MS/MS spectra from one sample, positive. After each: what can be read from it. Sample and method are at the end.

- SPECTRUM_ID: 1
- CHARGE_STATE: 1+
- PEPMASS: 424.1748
81.0697,99 <C6H9+>
107.0853,89 <C8H11+>
120.0441,234 <C7H6NO+>
137.1322,305 <C10H17+>
172.0389,693 <C10H6NO2+>
173.0957,157 <C12H13O+>
175.0750,172 <C11H11O2+>
190.0495,999 <C10H8NO3+>
217.1218,136 <C14H17O2+>
218.0443,133 <C11H8NO4+>
233.1166,90 <C14H17O3+>
235.1320,97 <C14H19O3+>
406.1635,121 <C24H24NO5+ loss of H2O>
424.1737,531 <C24H26NO6+ precursor>
Call: Likely formula C24H25NO6 ([M+H]+, ion C24H26NO6+). Elutes at 5.4 min.

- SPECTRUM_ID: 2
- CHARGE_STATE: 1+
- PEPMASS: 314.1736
60.0445,7 <C2H6NO+>
67.0542,7 <C5H7+>
81.0697,8 <C6H9+>
93.0697,7 <C7H9+>
105.0697,7 <C8H9+>
107.0853,7 <C8H11+>
138.0546,7 <C7H8NO2+>
159.1163,7 <C12H15+>
166.0493,10 <C8H8NO3+>
192.0651,65 <C10H10NO3+>
231.1248,14 <C14H17NO2+•>
259.1198,107 <C15H17NO3+•>
260.1234,9
314.1742,999 <C19H24NO3+ precursor>
Call: Best ion formula, uncertain: C19H24NO3+. Elutes at 5.4 min.

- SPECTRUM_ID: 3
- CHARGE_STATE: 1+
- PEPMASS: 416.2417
58.0653,214 <C3H8N+>
74.0599,366 <C3H8NO+>
102.0548,379 <C4H8NO2+>
120.0653,802 <C4H10NO3+>
135.0438,493 <C8H7O2+>
197.1321,233 <C15H17+>
213.1633,349 <C16H21+>
251.1788,355 <C19H23+>
253.1945,242 <C19H25+>
269.1893,253 <C19H25O+>
271.2050,999 <C19H27O+>
279.1736,174 <C20H23O+>
297.1841,234 <C20H25O2+>
398.2316,259 <C24H32NO4+ loss of H2O>
Call: Ion formula C24H34NO5+; adduct and structure open. Elutes at 5.4 min.

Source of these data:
Sample origin: Alternaria
MS platform: Q Exactive
Sample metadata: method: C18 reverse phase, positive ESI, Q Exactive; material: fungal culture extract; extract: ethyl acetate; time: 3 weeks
Data set: Chemical and Genetic Fungal Diversity
Keywords: LCMS, ALTERNARIA
